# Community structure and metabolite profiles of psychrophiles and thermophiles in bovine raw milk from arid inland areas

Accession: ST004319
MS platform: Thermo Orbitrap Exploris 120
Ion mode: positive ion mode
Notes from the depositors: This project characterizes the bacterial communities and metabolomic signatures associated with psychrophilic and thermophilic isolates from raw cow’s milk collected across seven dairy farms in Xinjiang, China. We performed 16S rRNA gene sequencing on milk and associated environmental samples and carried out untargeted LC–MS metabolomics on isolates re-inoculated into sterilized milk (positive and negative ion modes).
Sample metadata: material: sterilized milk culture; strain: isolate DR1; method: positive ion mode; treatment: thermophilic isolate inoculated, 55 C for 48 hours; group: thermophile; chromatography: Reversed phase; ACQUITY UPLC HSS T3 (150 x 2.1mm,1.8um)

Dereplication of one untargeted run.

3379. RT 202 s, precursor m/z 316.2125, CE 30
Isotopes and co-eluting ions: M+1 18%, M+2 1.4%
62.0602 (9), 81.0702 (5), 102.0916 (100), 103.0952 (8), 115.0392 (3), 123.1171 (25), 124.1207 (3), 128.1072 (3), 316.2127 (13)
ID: C16H30NO5+; most likely C16H29NO5 as [M+H]+. No structure assigned. Likely class: Fatty Acyls. Confidence 0.91.
Annotated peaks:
316.2127: C16H30NO5+ (precursor)
123.1171: C9H15+ (C7H15NO5 lost)
102.0916: C5H12NO+
81.0702: C6H9+
62.0602: C2H8NO+
Candidates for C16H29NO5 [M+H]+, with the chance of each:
COC(=O)CCC(=O)OCCN1C(C)(C)CC(O)CC1(C)C: 0.11
CC1(C)CC(OC(=O)CCCC(=O)O)CC(C)(C)N1CCO (in silico): 0.03
COC(=O)CCC(=O)OC1CC(C)(C)N(CCO)C(C)(C)C1 (in silico): 0.03
something else: 0.83

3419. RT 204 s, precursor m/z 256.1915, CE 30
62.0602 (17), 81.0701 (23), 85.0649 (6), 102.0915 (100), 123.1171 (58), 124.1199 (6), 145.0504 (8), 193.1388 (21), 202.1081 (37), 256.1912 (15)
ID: Composition C14H26NO3+; not identified further. Confidence 0.93.
Annotated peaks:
256.1912: C14H26NO3+ (precursor)
123.1171: C9H15+ (C5H11NO3 lost)
102.0915: C5H12NO+ (C9H14O2 lost)
85.0649: C5H9O+ (C9H17NO2 lost)
81.0701: C6H9+ (C8H17NO3 lost)
62.0602: C2H8NO+ (C12H18O2 lost)

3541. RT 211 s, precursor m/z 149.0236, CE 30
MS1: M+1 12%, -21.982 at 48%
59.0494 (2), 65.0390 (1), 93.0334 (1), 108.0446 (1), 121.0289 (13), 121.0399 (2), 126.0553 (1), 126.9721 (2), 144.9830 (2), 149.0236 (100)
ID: Composition C8H5O3+; not identified further. Possibly formed in the source. Confidence 1.00.
Annotated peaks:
149.0236: C8H5O3+ (precursor)
121.0289: C7H5O2+ (CO lost)
93.0334: C6H5O+ (C2O2 lost)
65.0390: C5H5+ (C3O3 lost)

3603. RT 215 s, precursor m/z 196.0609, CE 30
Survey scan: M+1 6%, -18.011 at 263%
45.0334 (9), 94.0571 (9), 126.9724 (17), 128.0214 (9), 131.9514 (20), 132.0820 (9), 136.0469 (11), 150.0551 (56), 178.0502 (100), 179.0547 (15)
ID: Composition C9H10NO4+; not identified further. Another ion of the same compound would help confirm this. Confidence 0.97.
Annotated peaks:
178.0502: C9H8NO3+ (H2O lost)
150.0551: C8H8NO2+ (CH2O2 lost)
45.0334: C2H5O+ (C7H5NO3 lost)

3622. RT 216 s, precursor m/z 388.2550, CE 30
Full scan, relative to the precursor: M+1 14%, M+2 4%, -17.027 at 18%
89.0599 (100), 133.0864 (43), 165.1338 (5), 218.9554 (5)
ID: C16H34O9, seen as [M+NH4]+; assigned to Octaethylene glycol, OCCOCCOCCOCCOCCOCCOCCOCCO. Confidence 0.90.
Annotated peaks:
133.0864: C6H13O3+ (*CCOCCOCCO)
89.0599: C4H9O2+ (*CCOCCO)
Candidates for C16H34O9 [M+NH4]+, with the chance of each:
Octaethylene glycol, OCCOCCOCCOCCOCCOCCOCCOCCO: 0.90
something else: 0.10

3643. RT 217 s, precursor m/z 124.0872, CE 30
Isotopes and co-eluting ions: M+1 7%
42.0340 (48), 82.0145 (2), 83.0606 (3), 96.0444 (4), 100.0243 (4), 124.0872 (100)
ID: C6H10N3+; most likely C6H9N3 as [M+H]+. No structure assigned. Confidence 0.92.
Annotated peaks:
124.0872: C6H10N3+ (precursor)
83.0606: C4H7N2+ (C2H3N lost)
42.0340: C2H4N+ (C4H6N2 lost)
Candidates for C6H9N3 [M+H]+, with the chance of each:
2,4,6-trimethyl-1,3,5-triazine, Cc1nc(C)nc(C)n1: 0.43
3,3'-Iminobispropanenitrile, N#CCCNCCC#N: 0.10
2,5-dimethylpyrimidin-4-amine, Cc1ncc(C)c(N)n1: 0.03
something else: 0.44

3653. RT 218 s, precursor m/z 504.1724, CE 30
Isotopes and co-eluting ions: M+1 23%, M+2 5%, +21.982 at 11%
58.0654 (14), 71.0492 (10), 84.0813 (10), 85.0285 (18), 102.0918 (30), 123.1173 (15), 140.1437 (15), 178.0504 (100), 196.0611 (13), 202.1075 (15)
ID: Composition C21H30NO13+; not identified further. Confidence 0.98.
Annotated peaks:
202.1075: C9H16NO4+
196.0611: C9H10NO4+
178.0504: C9H8NO3+
140.1437: C9H18N+
123.1173: C9H15+
102.0918: C5H12NO+
85.0285: C4H5O2+
84.0813: C5H10N+
71.0492: C4H7O+
58.0654: C3H8N+

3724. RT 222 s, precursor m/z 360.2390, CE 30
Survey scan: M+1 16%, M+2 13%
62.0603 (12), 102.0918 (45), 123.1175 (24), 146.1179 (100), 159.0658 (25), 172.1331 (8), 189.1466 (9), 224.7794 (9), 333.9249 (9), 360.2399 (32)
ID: C18H34NO6+; most likely C18H33NO6 as [M+H]+. No structure assigned. Confidence 0.95.
Annotated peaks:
360.2399: C18H34NO6+ (precursor)
172.1331: C9H18NO2+ (C9H16O4 lost)
159.0658: C7H11O4+
146.1179: C7H16NO2+
123.1175: C9H15+
102.0918: C5H12NO+
62.0603: C2H8NO+
Candidates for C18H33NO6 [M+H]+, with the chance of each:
COC(=O)CCC(=O)OC1CC(C)(C)N(OCC(C)(C)O)C(C)(C)C1: 0.04
CC(C)(O)CON1C(C)(C)CC(OC(=O)CCCC(=O)O)CC1(C)C: 0.03
CC1(C)CC(O)CC(C)(C)N1CCOCCOC(=O)CCCC(=O)O (in silico): 0.03
something else: 0.90

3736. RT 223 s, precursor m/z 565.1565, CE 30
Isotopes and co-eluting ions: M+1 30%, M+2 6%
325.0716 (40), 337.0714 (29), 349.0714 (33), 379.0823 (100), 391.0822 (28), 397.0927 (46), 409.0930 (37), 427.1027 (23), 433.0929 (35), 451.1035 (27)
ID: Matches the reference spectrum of Isoschaftoside. Formula C26H28O14, ion [M+H]+, structure O=c1cc(-c2ccc(O)cc2)oc2c(C3OC(CO)C(O)C(O)C3O)c(O)c(C3OCC(O)C(O)C3O)c(O)c12. Could also be O=c1cc(-c2ccc(O)cc2)oc2c(C3OC(CO)C(O)C(O)C3O)c(O)c(C3OC(CO)C(O)C3O)c(O)c12.
Annotated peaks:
451.1035: C24H19O9+ (C2H10O5 lost)
433.0929: C24H17O8+ (C2H12O6 lost)
427.1027: C22H19O9+ (C4H10O5 lost)
397.0927: C21H17O8+ (C5H12O6 lost)
337.0714: C19H13O6+
325.0716: C18H13O6+

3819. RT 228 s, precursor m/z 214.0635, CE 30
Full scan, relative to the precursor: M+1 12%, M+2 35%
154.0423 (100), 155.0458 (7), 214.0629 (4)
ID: C10H13ClNO2+; most likely C10H12ClNO2 as [M+H]+. No structure assigned. Confidence 1.00.
Annotated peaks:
214.0629: C10H13ClNO2+ (precursor)
154.0423: C8H9ClN+ (C2H4O2 lost)

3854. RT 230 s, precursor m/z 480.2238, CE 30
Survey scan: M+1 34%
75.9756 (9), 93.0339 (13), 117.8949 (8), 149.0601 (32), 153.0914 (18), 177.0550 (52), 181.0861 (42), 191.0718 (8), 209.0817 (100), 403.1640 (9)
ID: C24H34NO9+; most likely C24H30O9 as [M+NH4]+. No structure assigned. Confidence 0.94.
Annotated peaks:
209.0817: C11H13O4+
181.0861: C10H13O3+
177.0550: C10H9O3+
153.0914: C9H13O2+
149.0601: C9H9O2+
93.0339: C6H5O+

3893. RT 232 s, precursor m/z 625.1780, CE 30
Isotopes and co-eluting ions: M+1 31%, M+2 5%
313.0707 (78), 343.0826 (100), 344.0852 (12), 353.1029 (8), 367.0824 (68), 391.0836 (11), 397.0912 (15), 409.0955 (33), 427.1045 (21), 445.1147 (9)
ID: Composition C28H33O16+; not identified further. Likely class: Flavonoids. Confidence 1.00.
Annotated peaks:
445.1147: C22H21O10+ (C6H12O6 lost)
427.1045: C22H19O9+ (C6H14O7 lost)
367.0824: C20H15O7+
353.1029: C20H17O6+
343.0826: C18H15O7+
313.0707: C17H13O6+

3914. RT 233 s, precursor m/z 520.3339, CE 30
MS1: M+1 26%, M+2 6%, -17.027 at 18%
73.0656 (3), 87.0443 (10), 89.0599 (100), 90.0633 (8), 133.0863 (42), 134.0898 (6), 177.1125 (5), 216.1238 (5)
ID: [M+NH4]+ of undecaethylene glycol (C22H46O12); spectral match. OCCOCCOCCOCCOCCOCCOCCOCCOCCOCCOCCO. Compound class: Organic oxygen compounds > Organooxygen compounds.
Annotated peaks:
177.1125: C8H17O4+ (*CCOCCOCCOCCO)
133.0863: C6H13O3+ (*CCOCCOCCO)
89.0599: C4H9O2+ (*CCOCCO)
87.0443: C4H7O2+
73.0656: C4H9O+

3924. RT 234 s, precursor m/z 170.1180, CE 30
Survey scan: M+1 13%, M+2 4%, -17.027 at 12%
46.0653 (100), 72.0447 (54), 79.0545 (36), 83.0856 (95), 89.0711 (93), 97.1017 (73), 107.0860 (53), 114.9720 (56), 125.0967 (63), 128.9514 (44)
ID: Composition C9H16NO2+; not identified further. Confidence 1.00.
Annotated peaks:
125.0967: C8H13O+ (CH3NO lost)
107.0860: C8H11+ (CH5NO2 lost)
97.1017: C7H13+ (C2H3NO2 lost)
83.0856: C6H11+ (C3H5NO2 lost)
79.0545: C6H7+ (C3H9NO2 lost)
72.0447: C3H6NO+ (C6H10O lost)
46.0653: C2H8N+ (C7H8O2 lost)

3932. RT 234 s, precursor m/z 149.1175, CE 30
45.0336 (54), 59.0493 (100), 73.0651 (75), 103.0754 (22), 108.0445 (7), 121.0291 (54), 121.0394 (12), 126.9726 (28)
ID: C7H17O3+; most likely C7H16O3 as [M+H]+. No structure assigned. Likely class: Organooxygen compounds. Confidence 0.99.
Annotated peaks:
103.0754: C5H11O2+ (C2H6O lost)
73.0651: C4H9O+ (C3H8O2 lost)
59.0493: C3H7O+ (C4H10O2 lost)
45.0336: C2H5O+ (C5H12O2 lost)
Candidates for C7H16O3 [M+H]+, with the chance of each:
1-ethoxy-2-(2-methoxyethoxy)ethane, CCOCCOCCOC: 0.46
something else: 0.54

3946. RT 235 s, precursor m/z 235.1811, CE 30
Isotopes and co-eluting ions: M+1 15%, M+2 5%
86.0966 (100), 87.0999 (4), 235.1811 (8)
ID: C14H23N2O+; most likely C14H22N2O as [M+H]+. No structure assigned. Confidence 0.99.
Annotated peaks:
235.1811: C14H23N2O+ (precursor)
86.0966: C5H12N+ (C9H11NO lost)

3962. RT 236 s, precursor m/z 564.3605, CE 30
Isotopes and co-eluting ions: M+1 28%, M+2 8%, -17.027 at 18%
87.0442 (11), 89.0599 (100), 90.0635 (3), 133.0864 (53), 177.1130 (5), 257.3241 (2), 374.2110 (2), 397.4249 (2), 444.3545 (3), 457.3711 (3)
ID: Formula C24H50O13, ion [M+NH4]+. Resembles dodecaethylene glycol (OCCOCCOCCOCCOCCOCCOCCOCCOCCOCCOCCOCCO) but not peak for peak; possibly an isomer. (Organic oxygen compounds / Organooxygen compounds).
Annotated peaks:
177.1130: C8H17O4+
133.0864: C6H13O3+
89.0599: C4H9O2+
87.0442: C4H7O2+

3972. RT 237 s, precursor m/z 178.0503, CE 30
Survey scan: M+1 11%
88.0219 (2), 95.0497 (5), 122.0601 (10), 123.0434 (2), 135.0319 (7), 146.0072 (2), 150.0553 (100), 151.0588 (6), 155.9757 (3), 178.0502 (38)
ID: Composition C9H8NO3+; not identified further. Confidence 1.00.
Annotated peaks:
178.0502: C9H8NO3+ (precursor)
150.0553: C8H8NO2+ (CO lost)
122.0601: C7H8NO+ (C2O2 lost)
95.0497: C6H7O+ (C3HNO2 lost)

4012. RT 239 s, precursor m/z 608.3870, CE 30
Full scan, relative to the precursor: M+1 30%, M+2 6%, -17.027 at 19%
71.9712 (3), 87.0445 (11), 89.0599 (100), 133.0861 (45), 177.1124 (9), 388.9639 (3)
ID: C26H54O14, seen as [M+NH4]+; assigned to HO-PEG13-OH, OCCOCCOCCOCCOCCOCCOCCOCCOCCOCCOCCOCCOCCO. Likely class: Organooxygen compounds. Confidence 0.97.
Annotated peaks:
177.1124: C8H17O4+ (*CCOCCOCCOCCO)
133.0861: C6H13O3+ (*CCOCCOCCO)
89.0599: C4H9O2+ (*CCOCCO)
87.0445: C4H7O2+
Candidates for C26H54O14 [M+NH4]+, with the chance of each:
HO-PEG13-OH, OCCOCCOCCOCCOCCOCCOCCOCCOCCOCCOCCOCCOCCO: 0.97
something else: 0.03

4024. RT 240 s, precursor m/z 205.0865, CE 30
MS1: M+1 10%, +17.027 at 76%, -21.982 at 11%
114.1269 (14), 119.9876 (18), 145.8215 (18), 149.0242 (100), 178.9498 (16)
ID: Composition C12H13O3+; not identified further. Confidence 0.92.
Annotated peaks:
149.0242: C8H5O3+ (C4H8 lost)

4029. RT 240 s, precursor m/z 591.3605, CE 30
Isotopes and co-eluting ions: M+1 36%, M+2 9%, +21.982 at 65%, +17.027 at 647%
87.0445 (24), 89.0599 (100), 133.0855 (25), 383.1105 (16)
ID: C26H54O14, seen as [M+H]+; assigned to HO-PEG13-OH, OCCOCCOCCOCCOCCOCCOCCOCCOCCOCCOCCOCCOCCO. Likely class: Organooxygen compounds. Confidence 0.95.
Annotated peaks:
133.0855: C6H13O3+ (*CCOCCOCCO)
89.0599: C4H9O2+ (*CCOCCO)
87.0445: C4H7O2+
Candidates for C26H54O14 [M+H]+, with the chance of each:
HO-PEG13-OH, OCCOCCOCCOCCOCCOCCOCCOCCOCCOCCOCCOCCOCCO: 0.95
something else: 0.05

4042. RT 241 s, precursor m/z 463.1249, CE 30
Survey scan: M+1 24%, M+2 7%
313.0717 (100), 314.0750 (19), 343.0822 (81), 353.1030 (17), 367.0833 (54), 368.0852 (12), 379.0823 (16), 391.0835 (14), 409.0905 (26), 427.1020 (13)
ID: Composition C22H23O11+; not identified further. Likely class: Flavonoids. Confidence 1.00.
Annotated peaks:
379.0823: C21H15O7+ (CH8O4 lost)
367.0833: C20H15O7+ (C2H8O4 lost)
353.1030: C20H17O6+ (C2H6O5 lost)
343.0822: C18H15O7+ (C4H8O4 lost)
313.0717: C17H13O6+ (C5H10O5 lost)

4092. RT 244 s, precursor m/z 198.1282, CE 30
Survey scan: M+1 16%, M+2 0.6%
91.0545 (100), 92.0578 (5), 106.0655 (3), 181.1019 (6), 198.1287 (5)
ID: Composition C14H16N+; not identified further. Likely class: Benzene and substituted derivatives. Confidence 1.00.
Annotated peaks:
198.1287: C14H16N+ (precursor)
181.1019: C14H13+ (NH3 lost)
91.0545: C7H7+ (C7H9N lost)

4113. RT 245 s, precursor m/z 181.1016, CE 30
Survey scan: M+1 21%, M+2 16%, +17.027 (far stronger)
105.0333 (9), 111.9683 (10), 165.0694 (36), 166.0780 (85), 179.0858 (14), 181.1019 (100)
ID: Composition C14H13+; not identified further. Confidence 1.00.
Annotated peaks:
181.1019: C14H13+ (precursor)
166.0780: C13H10+•
165.0694: C13H9+ (CH4 lost)

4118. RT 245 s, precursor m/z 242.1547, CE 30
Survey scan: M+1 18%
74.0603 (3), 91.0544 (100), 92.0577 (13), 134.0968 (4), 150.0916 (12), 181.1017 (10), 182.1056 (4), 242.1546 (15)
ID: Composition C16H20NO+; not identified further. Likely class: Benzene and substituted derivatives. Confidence 1.00.
Annotated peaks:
242.1546: C16H20NO+ (precursor)
181.1017: C14H13+ (C2H7NO lost)
150.0916: C9H12NO+ (C7H8 lost)
91.0544: C7H7+ (C9H13NO lost)

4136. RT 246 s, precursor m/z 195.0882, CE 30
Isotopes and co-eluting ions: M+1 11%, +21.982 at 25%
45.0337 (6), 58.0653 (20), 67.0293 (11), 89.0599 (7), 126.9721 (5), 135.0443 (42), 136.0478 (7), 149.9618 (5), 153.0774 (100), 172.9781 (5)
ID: Composition C8H11N4O2+; not identified further. Confidence 0.93.
Annotated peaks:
153.0774: C6H9N4O+ (C2H2O lost)
67.0293: C3H3N2+ (C5H8N2O2 lost)
58.0653: C3H8N+ (C5H3N3O2 lost)
45.0337: C2H5O+ (C6H6N4O lost)

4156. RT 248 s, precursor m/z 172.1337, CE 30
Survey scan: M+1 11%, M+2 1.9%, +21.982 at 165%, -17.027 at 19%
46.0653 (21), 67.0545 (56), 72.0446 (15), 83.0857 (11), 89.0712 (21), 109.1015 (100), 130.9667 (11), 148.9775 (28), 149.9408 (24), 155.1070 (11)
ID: Composition C9H18NO2+; not identified further. Confidence 1.00.
Annotated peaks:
155.1070: C9H15O2+ (NH3 lost)
109.1015: C8H13+ (CH5NO2 lost)
83.0857: C6H11+ (C3H7NO2 lost)
67.0545: C5H7+ (C4H11NO2 lost)

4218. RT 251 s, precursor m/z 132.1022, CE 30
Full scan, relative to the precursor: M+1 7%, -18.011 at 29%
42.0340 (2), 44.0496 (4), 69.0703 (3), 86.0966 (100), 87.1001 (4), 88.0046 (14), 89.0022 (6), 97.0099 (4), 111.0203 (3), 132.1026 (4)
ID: C6H14NO2+; most likely C6H13NO2 as [M+H]+. No structure assigned. Likely class: Carboxylic acids and derivatives. Confidence 0.98.
Annotated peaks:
132.1026: C6H14NO2+ (precursor)
86.0966: C5H12N+ (CH2O2 lost)
Candidates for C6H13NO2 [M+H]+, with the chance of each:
Leucine, CC(C)CC(N)C(=O)O: 0.13
Isoleucine, CCC(C)C(N)C(=O)O: 0.06
Norleucine, CCCCC(N)C(=O)O: 0.04
something else: 0.77

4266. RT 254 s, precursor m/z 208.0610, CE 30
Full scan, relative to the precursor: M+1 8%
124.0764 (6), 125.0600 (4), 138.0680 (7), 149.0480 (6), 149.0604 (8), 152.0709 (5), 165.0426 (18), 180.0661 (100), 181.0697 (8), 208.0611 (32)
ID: C10H10NO4+; most likely C10H9NO4 as [M+H]+. No structure assigned. Confidence 0.84.
Annotated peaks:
208.0611: C10H10NO4+ (precursor)
180.0661: C9H10NO3+ (CO lost)
165.0426: C8H7NO3+•
152.0709: C8H10NO2+ (C2O2 lost)
149.0604: C9H9O2+ (CHNO2 lost)
124.0764: C7H10NO+ (C3O3 lost)
Candidates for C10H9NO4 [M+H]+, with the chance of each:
4,6-dimethoxy-1H-indole-2,3-dione, COc1cc2c(c(OC)c1)C(=O)C(=O)N2: 0.07
5,7-dimethoxy-1H-indole-2,3-dione, COc1cc(OC)c2c(c1)C(=O)C(=O)N2: 0.04
something else: 0.89

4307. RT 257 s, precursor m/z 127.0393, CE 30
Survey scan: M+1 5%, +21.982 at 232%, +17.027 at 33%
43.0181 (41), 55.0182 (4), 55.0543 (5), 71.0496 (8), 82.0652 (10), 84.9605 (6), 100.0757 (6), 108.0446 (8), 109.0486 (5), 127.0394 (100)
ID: Composition C6H7O3+; not identified further. Confidence 0.97.
Annotated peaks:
127.0394: C6H7O3+ (precursor)
71.0496: C4H7O+ (C2O2 lost)
55.0543: C4H7+ (C2O3 lost)
55.0182: C3H3O+ (C3H4O2 lost)
43.0181: C2H3O+ (C4H4O2 lost)

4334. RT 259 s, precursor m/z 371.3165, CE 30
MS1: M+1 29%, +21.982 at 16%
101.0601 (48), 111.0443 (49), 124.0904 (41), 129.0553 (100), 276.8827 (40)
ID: Composition C22H43O4+; not identified further. Confidence 0.98.
Annotated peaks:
129.0553: C6H9O3+
111.0443: C6H7O2+
101.0601: C5H9O2+

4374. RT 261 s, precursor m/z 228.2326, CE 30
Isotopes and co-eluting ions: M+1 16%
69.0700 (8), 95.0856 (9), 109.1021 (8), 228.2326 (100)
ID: Composition C14H30NO+; not identified further. Confidence 0.99.
Annotated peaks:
228.2326: C14H30NO+ (precursor)
109.1021: C8H13+ (C6H17NO lost)
95.0856: C7H11+ (C7H19NO lost)
69.0700: C5H9+ (C9H21NO lost)

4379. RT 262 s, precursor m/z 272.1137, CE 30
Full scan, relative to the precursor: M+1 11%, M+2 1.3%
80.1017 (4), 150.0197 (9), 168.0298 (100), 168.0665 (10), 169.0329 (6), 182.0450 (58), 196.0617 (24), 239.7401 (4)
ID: C12H18NO6+; most likely C12H17NO6 as [M+H]+. No structure assigned. Confidence 0.90.
Annotated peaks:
196.0617: C9H10NO4+ (C3H8O2 lost)
182.0450: C8H8NO4+ (C4H10O2 lost)
168.0665: C8H10NO3+ (C4H8O3 lost)
168.0298: C7H6NO4+ (C5H12O2 lost)

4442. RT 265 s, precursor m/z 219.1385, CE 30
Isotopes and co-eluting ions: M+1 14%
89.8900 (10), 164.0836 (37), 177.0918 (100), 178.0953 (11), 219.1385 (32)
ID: Composition C14H19O2+; not identified further. Confidence 0.99.
Annotated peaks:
219.1385: C14H19O2+ (precursor)
177.0918: C11H13O2+ (C3H6 lost)
164.0836: C10H12O2+•

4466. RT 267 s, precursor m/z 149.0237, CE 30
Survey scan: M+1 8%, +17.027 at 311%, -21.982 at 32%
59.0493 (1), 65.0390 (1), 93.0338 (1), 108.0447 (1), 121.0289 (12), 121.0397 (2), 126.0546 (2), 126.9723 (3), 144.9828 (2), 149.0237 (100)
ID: Composition C8H5O3+; not identified further. Confidence 1.00.
Annotated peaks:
149.0237: C8H5O3+ (precursor)
121.0289: C7H5O2+ (CO lost)
93.0338: C6H5O+ (C2O2 lost)
65.0390: C5H5+ (C3O3 lost)

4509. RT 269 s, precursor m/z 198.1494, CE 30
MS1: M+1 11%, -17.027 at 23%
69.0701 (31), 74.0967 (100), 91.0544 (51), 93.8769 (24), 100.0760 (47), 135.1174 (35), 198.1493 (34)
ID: Composition C11H20NO2+; not identified further. Confidence 0.99.
Annotated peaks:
198.1493: C11H20NO2+ (precursor)
135.1174: C10H15+ (CH5NO2 lost)
100.0760: C5H10NO+ (C6H10O lost)
91.0544: C7H7+ (C4H13NO2 lost)
74.0967: C4H12N+ (C7H8O2 lost)
69.0701: C5H9+ (C6H11NO2 lost)

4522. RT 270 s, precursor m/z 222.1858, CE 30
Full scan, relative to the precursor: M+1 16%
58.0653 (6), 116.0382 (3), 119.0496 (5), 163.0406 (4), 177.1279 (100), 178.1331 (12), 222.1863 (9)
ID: Composition C14H24NO+; not identified further. Confidence 1.00.
Annotated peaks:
222.1863: C14H24NO+ (precursor)
177.1279: C12H17O+ (C2H7N lost)
119.0496: C8H7O+ (C6H17N lost)
58.0653: C3H8N+ (C11H16O lost)

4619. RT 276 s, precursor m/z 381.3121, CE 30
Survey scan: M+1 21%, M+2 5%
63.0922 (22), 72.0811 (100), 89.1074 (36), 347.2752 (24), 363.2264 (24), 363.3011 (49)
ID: Composition C22H41N2O3+; not identified further. Confidence 0.99.
Annotated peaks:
363.3011: C22H39N2O2+ (H2O lost)
89.1074: C4H13N2+
72.0811: C4H10N+
